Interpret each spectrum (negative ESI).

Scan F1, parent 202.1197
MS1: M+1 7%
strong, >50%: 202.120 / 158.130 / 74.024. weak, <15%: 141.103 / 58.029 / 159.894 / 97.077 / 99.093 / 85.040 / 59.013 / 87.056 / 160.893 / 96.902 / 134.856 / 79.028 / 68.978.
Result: Composition C8H16N3O3-; not identified further. Confidence 1.00. RT = 20.9 min.
Peaks:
  58.029 C2H4NO-
  74.024 C2H4NO2-
  97.077 C5H9N2-
  99.093 C5H11N2-
  141.103 C7H13N2O- (CH3NO2 lost)
  158.130 C7H16N3O- (CO2 lost)
  202.120 C8H16N3O3- precursor

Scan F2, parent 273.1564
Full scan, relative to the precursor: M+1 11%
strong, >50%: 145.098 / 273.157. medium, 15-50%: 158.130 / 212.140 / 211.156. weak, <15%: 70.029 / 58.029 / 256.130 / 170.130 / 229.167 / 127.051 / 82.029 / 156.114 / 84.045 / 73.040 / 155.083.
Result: Composition C11H21N4O4-; not identified further. Likely class: Carboxylic acids and derivatives. Confidence 1.00. RT = 20.2 min.
Peaks:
  58.029 C2H4NO-
  70.029 C3H4NO-
  127.051 C5H7N2O2-
  145.098 C6H13N2O2-
  158.130 C7H16N3O-
  170.130 C8H16N3O-
  211.156 C10H19N4O- (CH2O3 lost)
  212.140 C10H18N3O2- (CH3NO2 lost)
  229.167 C10H21N4O2- (CO2 lost)
  256.130 C11H18N3O4- (NH3 lost)
  273.157 C11H21N4O4- precursor

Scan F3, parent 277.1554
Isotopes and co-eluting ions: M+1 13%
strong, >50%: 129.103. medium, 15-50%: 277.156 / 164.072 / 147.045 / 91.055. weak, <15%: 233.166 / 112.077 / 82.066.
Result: Composition C15H21N2O3-; not identified further. Likely class: Carboxylic acids and derivatives. Confidence 1.00. RT = 13.2 min.
Peaks:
  91.055 C7H7-
  129.103 C6H13N2O-
  147.045 C9H7O2-
  164.072 C9H10NO2-
  233.166 C14H21N2O- (CO2 lost)
  277.156 C15H21N2O3- precursor

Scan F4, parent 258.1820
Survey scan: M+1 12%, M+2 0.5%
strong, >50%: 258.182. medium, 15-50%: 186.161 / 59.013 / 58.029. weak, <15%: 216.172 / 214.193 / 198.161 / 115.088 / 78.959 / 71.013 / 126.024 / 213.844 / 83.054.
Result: Composition C12H24N3O3-; not identified further. Likely class: Carboxylic acids and derivatives. Confidence 0.98. RT = 22.1 min.
Peaks:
  58.029 C2H4NO-
  59.013 C2H3O2-
  71.013 C3H3O2-
  115.088 C5H11N2O-
  186.161 C9H20N3O- (C3H4O2 lost)
  198.161 C10H20N3O- (C2H4O2 lost)
  214.193 C11H24N3O- (CO2 lost)
  216.172 C10H22N3O2- (C2H2O lost)
  258.182 C12H24N3O3- precursor

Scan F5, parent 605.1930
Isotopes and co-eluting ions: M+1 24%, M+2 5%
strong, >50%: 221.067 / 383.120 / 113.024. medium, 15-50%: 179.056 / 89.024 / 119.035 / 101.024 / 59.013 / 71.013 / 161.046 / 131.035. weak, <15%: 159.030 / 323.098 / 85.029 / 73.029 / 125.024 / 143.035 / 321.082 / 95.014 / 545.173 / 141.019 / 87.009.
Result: Composition C22H37O19-; not identified further. Likely class: Organooxygen compounds. Confidence 0.99. RT = 20.6 min.
Peaks:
  59.013 C2H3O2-
  71.013 C3H3O2-
  73.029 C3H5O2-
  85.029 C4H5O2-
  89.024 C3H5O3-
  95.014 C5H3O2-
  101.024 C4H5O3-
  113.024 C5H5O3-
  119.035 C4H7O4-
  125.024 C6H5O3-
  131.035 C5H7O4-
  141.019 C6H5O4-
  143.035 C6H7O4-
  159.030 C6H7O5-
  161.046 C6H9O5-
  179.056 C6H11O6-
  221.067 C8H13O7-
  321.082 C12H17O10-
  323.098 C12H19O10-
  383.120 C14H23O12-
  545.173 C20H33O17- (C2H4O2 lost)

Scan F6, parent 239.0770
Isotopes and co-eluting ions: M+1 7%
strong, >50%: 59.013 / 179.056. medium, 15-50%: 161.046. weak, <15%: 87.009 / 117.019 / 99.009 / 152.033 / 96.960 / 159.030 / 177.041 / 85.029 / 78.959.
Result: Composition C8H15O8-; not identified further. Confidence 1.00. RT = 18.5 min.
Peaks:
  59.013 C2H3O2-
  87.009 C3H3O3-
  117.019 C4H5O4-
  161.046 C6H9O5- (C2H6O3 lost)
  179.056 C6H11O6- (C2H4O2 lost)

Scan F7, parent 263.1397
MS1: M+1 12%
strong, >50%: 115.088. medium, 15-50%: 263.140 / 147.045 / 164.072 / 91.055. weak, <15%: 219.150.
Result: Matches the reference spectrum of Valylphenylalanine. Formula C14H20N2O3, ion [M-H]-, structure c1(CC(NC(=O)C(N)C(C)C)C(=O)O)ccccc1. Belongs to Organic acids and derivatives / Carboxylic acids and derivatives. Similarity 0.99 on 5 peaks. RT = 14.1 min.
Peaks:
  91.055 C7H7-
  115.088 C5H11N2O-
  147.045 C9H7O2-
  164.072 C9H10NO2- (C5H9NO lost)
  219.150 C13H19N2O- (CO2 lost)
  263.140 C14H19N2O3- precursor

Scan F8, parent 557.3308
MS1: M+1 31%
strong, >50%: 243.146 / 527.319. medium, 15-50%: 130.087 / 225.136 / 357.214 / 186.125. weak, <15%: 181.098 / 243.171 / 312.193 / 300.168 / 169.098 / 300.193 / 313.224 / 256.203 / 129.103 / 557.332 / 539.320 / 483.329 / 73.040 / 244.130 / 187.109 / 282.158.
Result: Likely formula C25H46N6O8 ([M-H]-, ion C25H45N6O8-). Confidence 0.99. RT = 13.5 min.
Peaks:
  73.040 C2H5N2O-
  129.103 C6H13N2O-
  130.087 C6H12NO2-
  169.098 C8H13N2O2-
  181.098 C9H13N2O2-
  186.125 C8H16N3O2-
  225.136 C10H17N4O2-
  243.146 C10H19N4O3-
  243.171 C12H23N2O3-
  244.130 C10H18N3O4-
  256.203 C13H26N3O2-
  300.168 C12H22N5O4-
  300.193 C14H26N3O4-
  312.193 C15H26N3O4-
  313.224 C15H29N4O3-
  357.214 C16H29N4O5-
  483.329 C23H43N6O5- (C2H2O3 lost)
  527.319 C24H43N6O7- (CH2O lost)
  539.320 C25H43N6O7- (H2O lost)
  557.332 C25H45N6O8- precursor

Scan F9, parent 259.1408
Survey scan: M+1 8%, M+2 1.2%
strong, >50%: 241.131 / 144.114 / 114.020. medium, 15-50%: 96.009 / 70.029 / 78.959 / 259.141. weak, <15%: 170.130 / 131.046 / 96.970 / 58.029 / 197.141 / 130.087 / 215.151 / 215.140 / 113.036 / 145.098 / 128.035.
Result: Composition C10H19N4O4-; not identified further. Likely class: Carboxylic acids and derivatives. Confidence 0.99. RT = 21.0 min.
Peaks:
  58.029 C2H4NO-
  70.029 C3H4NO-
  96.009 C4H2NO2-
  114.020 C4H4NO3-
  130.087 C6H12NO2-
  131.046 C4H7N2O3-
  144.114 C6H14N3O-
  170.130 C8H16N3O- (C2H3NO3 lost)
  197.141 C9H17N4O- (CH2O3 lost)
  215.151 C9H19N4O2- (CO2 lost)
  241.131 C10H17N4O3- (H2O lost)
  259.141 C10H19N4O4- precursor

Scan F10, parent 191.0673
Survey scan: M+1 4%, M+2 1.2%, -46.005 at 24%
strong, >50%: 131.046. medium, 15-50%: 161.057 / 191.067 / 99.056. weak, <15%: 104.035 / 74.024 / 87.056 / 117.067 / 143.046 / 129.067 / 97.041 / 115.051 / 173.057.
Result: Composition C6H11N2O5-; not identified further. Likely class: Carboxylic acids and derivatives. Confidence 1.00. RT = 17.8 min.
Peaks:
  74.024 C2H4NO2-
  87.056 C3H7N2O-
  97.041 C4H5N2O- (C2H6O4 lost)
  99.056 C4H7N2O- (C2H4O4 lost)
  104.035 C3H6NO3- (C3H5NO2 lost)
  117.067 C4H9N2O2- (C2H2O3 lost)
  129.067 C5H9N2O2- (CH2O3 lost)
  131.046 C4H7N2O3- (C2H4O2 lost)
  143.046 C5H7N2O3- (CH4O2 lost)
  161.057 C5H9N2O4- (CH2O lost)
  191.067 C6H11N2O5- precursor

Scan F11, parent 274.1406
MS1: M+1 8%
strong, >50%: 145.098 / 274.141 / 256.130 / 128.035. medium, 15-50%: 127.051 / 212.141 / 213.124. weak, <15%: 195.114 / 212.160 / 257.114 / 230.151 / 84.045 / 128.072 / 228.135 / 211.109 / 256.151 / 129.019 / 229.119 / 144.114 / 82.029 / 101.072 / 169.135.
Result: Composition C11H20N3O5-; not identified further. Confidence 1.00. RT = 20.7 min.
Peaks:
  84.045 C4H6NO-
  127.051 C5H7N2O2-
  128.035 C5H6NO3-
  128.072 C6H10NO2-
  145.098 C6H13N2O2-
  195.114 C10H15N2O2- (CH5NO3 lost)
  211.109 C10H15N2O3- (CH5NO2 lost)
  212.141 C10H18N3O2- (CH2O3 lost)
  213.124 C10H17N2O3- (CH3NO2 lost)
  228.135 C10H18N3O3- (CH2O2 lost)
  230.151 C10H20N3O3- (CO2 lost)
  256.130 C11H18N3O4- (H2O lost)
  257.114 C11H17N2O5- (NH3 lost)
  274.141 C11H20N3O5- precursor

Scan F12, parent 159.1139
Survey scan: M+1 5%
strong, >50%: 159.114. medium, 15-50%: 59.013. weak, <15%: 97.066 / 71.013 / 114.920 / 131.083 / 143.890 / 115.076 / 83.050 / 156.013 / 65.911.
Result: Likely formula C7H16N2O2 ([M-H]-, ion C7H15N2O2-). Confidence 0.94. RT = 22.3 min.
Peaks:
  59.013 C2H3O2-
  71.013 C3H3O2- (C4H12N2 lost)
  97.066 C6H9O- (CH6N2O lost)
  159.114 C7H15N2O2- precursor

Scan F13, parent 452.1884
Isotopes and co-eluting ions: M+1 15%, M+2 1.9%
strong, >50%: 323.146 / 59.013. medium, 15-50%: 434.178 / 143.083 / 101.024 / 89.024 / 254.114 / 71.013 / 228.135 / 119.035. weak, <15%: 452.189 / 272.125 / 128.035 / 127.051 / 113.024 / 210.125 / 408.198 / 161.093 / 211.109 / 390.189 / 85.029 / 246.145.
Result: Likely formula C17H31N3O11 ([M-H]-, ion C17H30N3O11-). Confidence 1.00. RT = 21.1 min.
Peaks:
  59.013 C2H3O2-
  71.013 C3H3O2-
  89.024 C3H5O3-
  101.024 C4H5O3-
  113.024 C5H5O3-
  119.035 C4H7O4-
  127.051 C5H7N2O2-
  128.035 C5H6NO3-
  143.083 C6H11N2O2-
  210.125 C10H16N3O2-
  228.135 C10H18N3O3-
  254.114 C11H16N3O4-
  272.125 C11H18N3O5-
  323.146 C12H23N2O8-
  408.198 C16H30N3O9- (CO2 lost)
  434.178 C17H28N3O10- (H2O lost)
  452.189 C17H30N3O11- precursor

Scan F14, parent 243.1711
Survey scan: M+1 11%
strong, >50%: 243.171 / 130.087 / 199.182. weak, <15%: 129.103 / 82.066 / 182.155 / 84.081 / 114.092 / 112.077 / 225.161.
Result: Composition C12H23N2O3-; not identified further. Confidence 1.00. RT = 13.3 min.
Peaks:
  82.066 C5H8N-
  129.103 C6H13N2O-
  130.087 C6H12NO2-
  182.155 C11H20NO- (CH3NO2 lost)
  199.182 C11H23N2O- (CO2 lost)
  243.171 C12H23N2O3- precursor

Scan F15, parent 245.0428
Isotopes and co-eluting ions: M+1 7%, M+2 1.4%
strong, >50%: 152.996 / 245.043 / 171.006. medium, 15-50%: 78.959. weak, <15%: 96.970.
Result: Composition C6H14O8P-; not identified further. Confidence 1.00. RT = 16.3 min.
Peaks:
  78.959 O3P-
  152.996 C3H6O5P- (C3H8O3 lost)
  171.006 C3H8O6P- (C3H6O2 lost)
  245.043 C6H14O8P- precursor

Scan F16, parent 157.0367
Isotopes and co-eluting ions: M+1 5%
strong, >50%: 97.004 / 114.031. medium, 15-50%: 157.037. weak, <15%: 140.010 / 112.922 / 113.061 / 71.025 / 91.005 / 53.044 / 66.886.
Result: [M-H]- of C4H6N4O3: Allantoin, NC(=O)NC1N=C(O)N=C1O. Likely class: Azoles. Confidence 0.95. RT = 13.2 min.
Ranked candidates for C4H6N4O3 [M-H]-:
  Allantoin, NC(=O)NC1N=C(O)N=C1O, p=95%
  something else, p=5%
Peaks:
  71.025 C2H3N2O- (C2H2N2O2 lost)
  97.004 C3HN2O2- (CH4N2O lost)
  114.031 C3H4N3O2- (HNCO lost)
  140.010 C4H2N3O3- (NH3 lost)
  157.037 C4H5N4O3- precursor

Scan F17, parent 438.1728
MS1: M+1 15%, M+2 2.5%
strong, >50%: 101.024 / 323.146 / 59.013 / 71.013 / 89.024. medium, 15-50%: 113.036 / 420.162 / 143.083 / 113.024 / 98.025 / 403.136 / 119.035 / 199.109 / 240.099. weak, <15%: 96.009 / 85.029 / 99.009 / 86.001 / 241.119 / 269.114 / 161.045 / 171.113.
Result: Likely formula C16H29N3O11 ([M-H]-, ion C16H28N3O11-). Confidence 0.99. RT = 21.2 min.
Peaks:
  59.013 C2H3O2-
  71.013 C3H3O2-
  85.029 C4H5O2-
  89.024 C3H5O3-
  96.009 C4H2NO2-
  98.025 C4H4NO2-
  99.009 C4H3O3-
  101.024 C4H5O3-
  113.024 C5H5O3-
  113.036 C4H5N2O2-
  119.035 C4H7O4-
  143.083 C6H11N2O2-
  161.045 C6H9O5-
  171.113 C8H15N2O2-
  199.109 C9H15N2O3-
  240.099 C10H14N3O4-
  241.119 C11H17N2O4-
  269.114 C12H17N2O5-
  323.146 C12H23N2O8-
  403.136 C16H23N2O10- (H2O + NH3 lost)
  420.162 C16H26N3O10- (H2O lost)

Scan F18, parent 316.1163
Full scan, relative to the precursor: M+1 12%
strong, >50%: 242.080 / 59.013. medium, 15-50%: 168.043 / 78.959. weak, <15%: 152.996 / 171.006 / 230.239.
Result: [M+CH3COO]- of C8H20NO6P: Glycero-3-phosphocholine, C[N+](C)(C)CCOP(=O)([O-])OCC(O)CO. Likely class: Glycerophospholipids. Confidence 0.99. RT = 17.9 min.
Ranked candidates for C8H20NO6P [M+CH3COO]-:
  Glycero-3-phosphocholine, C[N+](C)(C)CCOP(=O)([O-])OCC(O)CO, p=99%
  something else, p=1%
Peaks:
  59.013 C2H3O2-
  78.959 O3P- metaphosphate
  152.996 C3H6O5P- glycerophosphate minus water
  168.043 C4H11NO4P-
  171.006 C3H8O6P-
  242.080 C7H17NO6P- (C3H6O2 lost)

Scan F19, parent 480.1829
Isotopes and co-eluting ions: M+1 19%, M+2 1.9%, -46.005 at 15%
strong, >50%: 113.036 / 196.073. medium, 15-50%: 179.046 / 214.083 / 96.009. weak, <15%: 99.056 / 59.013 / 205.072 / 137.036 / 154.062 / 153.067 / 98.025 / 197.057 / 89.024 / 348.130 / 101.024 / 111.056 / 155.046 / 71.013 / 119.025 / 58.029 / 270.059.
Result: Composition C18H30N3O12-; not identified further. Likely class: Fatty Acyls. Confidence 0.93. RT = 20.1 min.
Peaks:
  59.013 C2H3O2-
  96.009 C4H2NO2-
  99.056 C4H7N2O-
  113.036 C4H5N2O2-
  137.036 C6H5N2O2-
  179.046 C8H7N2O3-
  196.073 C8H10N3O3-
  205.072 C8H13O6-
  214.083 C8H12N3O4-

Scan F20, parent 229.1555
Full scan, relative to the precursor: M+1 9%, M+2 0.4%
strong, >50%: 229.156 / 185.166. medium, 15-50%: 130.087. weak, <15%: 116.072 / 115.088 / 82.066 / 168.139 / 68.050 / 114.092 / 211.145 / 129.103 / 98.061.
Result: Likely formula C11H22N2O3 ([M-H]-, ion C11H21N2O3-). Likely class: Carboxylic acids and derivatives. Confidence 1.00. RT = 14.3 min.
Ranked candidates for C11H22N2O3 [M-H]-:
  Valylleucine, CC(C)CC(NC(=O)C(N)C(C)C)C(=O)O, p=24%
  ValylIsoleucine, CCC(C)C(NC(=O)C(N)C(C)C)C(=O)O, p=15%
  Leucylvaline, CC(C)CC(N)C(=O)NC(C(=O)O)C(C)C, p=3%
  something else, p=58%
Peaks:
  115.088 C5H11N2O-
  116.072 C5H10NO2-
  130.087 C6H12NO2- (C5H9NO lost)
  185.166 C10H21N2O- (CO2 lost)
  229.156 C11H21N2O3- precursor

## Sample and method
Source: Mus musculus
Acquired on: Thermo Exactive Plus Orbitrap
Preparation in this study: BMDMs stimulated 9 h, harvested in cold saline; three-phase chloroform/methanol/water extraction, aqueous phase dried; HILIC amide column, Q Exactive Orbitrap, positive and negative mode, data-dependent MS2.
Study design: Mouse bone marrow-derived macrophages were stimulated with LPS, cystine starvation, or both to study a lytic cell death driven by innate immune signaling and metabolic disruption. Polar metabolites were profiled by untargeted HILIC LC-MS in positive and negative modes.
Sample metadata: time: 9 h; genotype: wild type; method: HILIC, negative mode; material: bone marrow-derived macrophages; treatment: cystine starvation plus LPS
Study: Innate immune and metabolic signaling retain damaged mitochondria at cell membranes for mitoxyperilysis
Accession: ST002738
